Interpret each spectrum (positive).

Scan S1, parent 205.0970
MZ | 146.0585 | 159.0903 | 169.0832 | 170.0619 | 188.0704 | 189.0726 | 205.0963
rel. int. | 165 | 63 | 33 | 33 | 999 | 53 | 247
annotation | - | C10H11N2+ (loss of CH2O2) | - | - | C11H10NO2+ (loss of NH3) | - | C11H13N2O2+ precursor
-> Tryptophan, C11H12N2O2, [M+H]+, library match (level 2). SMILES NC(Cc1c[nH]c2ccccc12)C(=O)O The isomer O=C(O)CNCc1c[nH]c2ccccc12 fits about as well. Eluted at 1.8 min.

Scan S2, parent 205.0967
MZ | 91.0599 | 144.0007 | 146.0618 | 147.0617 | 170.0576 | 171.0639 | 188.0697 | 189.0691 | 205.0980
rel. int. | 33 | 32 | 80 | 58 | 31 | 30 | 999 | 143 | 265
annotation | - | - | - | - | - | - | C11H10NO2+ (loss of NH3) | - | C11H13N2O2+ precursor
-> Level 2: Tryptophan | C11H12N2O2 | [M+H]+ | NC(Cc1c[nH]c2ccccc12)C(=O)O Ambiguous: O=C(O)CNCc1c[nH]c2ccccc12 fits too. Eluted at 1.8 min.

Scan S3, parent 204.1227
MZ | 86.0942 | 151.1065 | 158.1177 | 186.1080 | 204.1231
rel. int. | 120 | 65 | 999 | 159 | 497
annotation | - | - | C8H16NO2+ (loss of CH2O2) | - | C9H18NO4+ precursor
-> Ion formula C9H18NO4+; adduct and structure open. (p = 1.00). Eluted at 2.7 min.

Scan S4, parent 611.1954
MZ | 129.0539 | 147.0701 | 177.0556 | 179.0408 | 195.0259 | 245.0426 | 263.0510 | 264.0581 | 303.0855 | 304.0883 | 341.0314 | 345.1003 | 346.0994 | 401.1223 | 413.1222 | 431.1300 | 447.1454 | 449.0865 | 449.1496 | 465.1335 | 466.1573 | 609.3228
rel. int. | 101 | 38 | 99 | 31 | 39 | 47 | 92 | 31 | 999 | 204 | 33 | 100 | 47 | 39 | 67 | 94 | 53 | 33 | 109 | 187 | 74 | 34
annotation | C6H9O3+ | - | C10H9O3+ | - | - | C13H9O5+ | - | - | C16H15O6+ | - | - | C11H21O12+ | - | - | C22H21O8+ | C22H23O9+ | - | - | - | - | - | -
-> [M+H]+ of C28H34O15. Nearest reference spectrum Hesperidin, COc1ccc(C2CC(=O)c3c(O)cc(OC4OC(COC5OC(C)C(O)C(O)C5O)C(O)C(O)C4O)cc3O2)cc1O; the fit is partial, so an isomer is as likely. Could also be Neohesperidin (COc1ccc(C2CC(=O)c3c(O)cc(OC4OC(CO)C(O)C(O)C4OC4OC(C)C(O)C(O)C4O)cc3O2)cc1O). Eluted at 3.3 min.

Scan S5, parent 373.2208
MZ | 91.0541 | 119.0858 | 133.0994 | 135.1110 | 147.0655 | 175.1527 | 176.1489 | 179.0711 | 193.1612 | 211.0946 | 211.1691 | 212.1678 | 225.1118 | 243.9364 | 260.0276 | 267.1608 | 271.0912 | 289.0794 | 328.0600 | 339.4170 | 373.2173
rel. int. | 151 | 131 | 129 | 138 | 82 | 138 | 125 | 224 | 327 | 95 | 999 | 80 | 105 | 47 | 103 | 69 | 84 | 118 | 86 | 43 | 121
annotation | C7H7+ | C9H11+ | - | - | C6H11O4+ | - | - | C10H11O3+ | - | C11H15O4+ | C13H23O2+ | - | C12H17O4+ | - | - | C15H23O4+ | - | - | - | - | C19H33O7+ precursor
-> Likely formula C19H32O7 ([M+H]+, ion C19H33O7+). (p = 0.92). Eluted at 3.3 min.

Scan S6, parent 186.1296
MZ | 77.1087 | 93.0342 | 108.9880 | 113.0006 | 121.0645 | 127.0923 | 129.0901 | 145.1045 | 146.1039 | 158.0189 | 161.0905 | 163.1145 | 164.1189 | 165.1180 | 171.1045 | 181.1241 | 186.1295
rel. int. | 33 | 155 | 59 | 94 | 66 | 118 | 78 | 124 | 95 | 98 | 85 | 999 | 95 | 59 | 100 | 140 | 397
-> No annotation. Eluted at 3.6 min.

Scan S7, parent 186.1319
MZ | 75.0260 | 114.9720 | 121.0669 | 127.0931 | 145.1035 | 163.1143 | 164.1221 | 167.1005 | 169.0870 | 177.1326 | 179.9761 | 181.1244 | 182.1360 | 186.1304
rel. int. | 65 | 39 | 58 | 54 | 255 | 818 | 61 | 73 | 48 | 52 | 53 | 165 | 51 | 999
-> No annotation. Eluted at 3.8 min.

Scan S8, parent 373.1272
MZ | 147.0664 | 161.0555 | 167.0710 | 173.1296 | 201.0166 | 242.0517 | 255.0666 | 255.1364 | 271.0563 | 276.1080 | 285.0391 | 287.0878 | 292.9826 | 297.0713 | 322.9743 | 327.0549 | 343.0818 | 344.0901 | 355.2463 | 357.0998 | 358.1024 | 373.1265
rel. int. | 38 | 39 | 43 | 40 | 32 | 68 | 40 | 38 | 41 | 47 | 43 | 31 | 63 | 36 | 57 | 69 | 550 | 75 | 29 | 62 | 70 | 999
annotation | - | - | C9H11O3+ | - | - | - | C15H11O4+ | C17H19O2+ | - | - | C15H9O6+ (loss of C5H12O) | - | - | - | - | - | C18H15O7+ (loss of C2H6) | C18H16O7+• | - | - | C19H18O7+• | C20H21O7+ precursor
-> Likely formula C20H20O7 ([M+H]+, ion C20H21O7+). (p = 0.91). Eluted at 4.4 min.
Ranked candidates for C20H20O7 [M+H]+: Sinensetin, COc1ccc(-c2cc(=O)c3c(OC)c(OC)c(OC)cc3o2)cc1OC (0.07); Tangeritin, COc1ccc(-c2cc(=O)c3c(OC)c(OC)c(OC)c(OC)c3o2)cc1 (0.03); other (0.90)

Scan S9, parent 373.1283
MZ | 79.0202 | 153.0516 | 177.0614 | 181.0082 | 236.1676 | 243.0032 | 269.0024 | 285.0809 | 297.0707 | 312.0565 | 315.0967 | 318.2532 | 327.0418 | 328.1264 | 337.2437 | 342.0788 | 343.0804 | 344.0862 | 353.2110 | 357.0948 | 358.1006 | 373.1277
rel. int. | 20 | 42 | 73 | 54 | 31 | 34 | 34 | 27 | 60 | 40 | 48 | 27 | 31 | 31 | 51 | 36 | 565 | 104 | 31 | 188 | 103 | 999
annotation | - | - | - | - | - | - | - | - | - | - | - | - | - | - | - | - | C18H15O7+ (loss of C2H6) | - | - | C19H17O7+ (loss of CH4) | - | C20H21O7+ precursor
-> Likely formula C20H20O7 ([M+H]+, ion C20H21O7+). (p = 0.92). Eluted at 4.4 min.
Ranked candidates for C20H20O7 [M+H]+: Sinensetin, COc1ccc(-c2cc(=O)c3c(OC)c(OC)c(OC)cc3o2)cc1OC (0.09); Auranetin, COc1ccc(-c2oc3c(OC)c(OC)c(OC)cc3c(=O)c2OC)cc1 (0.06); Tangeritin, COc1ccc(-c2cc(=O)c3c(OC)c(OC)c(OC)c(OC)c3o2)cc1 (0.04); other (0.81)

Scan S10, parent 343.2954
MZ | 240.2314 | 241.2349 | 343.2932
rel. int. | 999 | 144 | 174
annotation | C15H30NO+ | - | C19H39N2O3+ precursor
-> Ion formula C19H39N2O3+; adduct and structure open. Class: Carboxylic acids and derivatives. (p = 1.00). Eluted at 4.7 min.

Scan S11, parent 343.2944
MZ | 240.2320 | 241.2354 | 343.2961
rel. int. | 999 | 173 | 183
annotation | C15H30NO+ | - | C19H39N2O3+ precursor
-> Ion formula C19H39N2O3+; adduct and structure open. (p = 0.99). Eluted at 4.7 min.

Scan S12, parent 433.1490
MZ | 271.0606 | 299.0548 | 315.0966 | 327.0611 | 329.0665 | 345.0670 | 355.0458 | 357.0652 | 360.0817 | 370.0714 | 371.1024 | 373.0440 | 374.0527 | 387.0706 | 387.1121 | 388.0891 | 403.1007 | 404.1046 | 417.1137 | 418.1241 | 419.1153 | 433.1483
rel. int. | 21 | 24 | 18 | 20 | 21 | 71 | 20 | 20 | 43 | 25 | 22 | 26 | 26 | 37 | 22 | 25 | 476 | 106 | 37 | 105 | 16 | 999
annotation | C15H11O5+ | C16H11O6+ | - | - | C17H13O7+ | - | - | - | - | - | - | - | - | - | - | - | C20H19O9+ (loss of C2H6) | - | - | C21H22O9+• | - | C22H25O9+ precursor
-> Likely formula C22H24O9 ([M+H]+, ion C22H25O9+). Class: Flavonoids. (p = 0.92). Eluted at 5.0 min.

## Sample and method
Organism or sample type: Homo sapiens
Acquired on: maXis
Preparation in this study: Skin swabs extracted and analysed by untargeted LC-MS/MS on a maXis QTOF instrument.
Material: skin swab
Clinical group: healthy
Project: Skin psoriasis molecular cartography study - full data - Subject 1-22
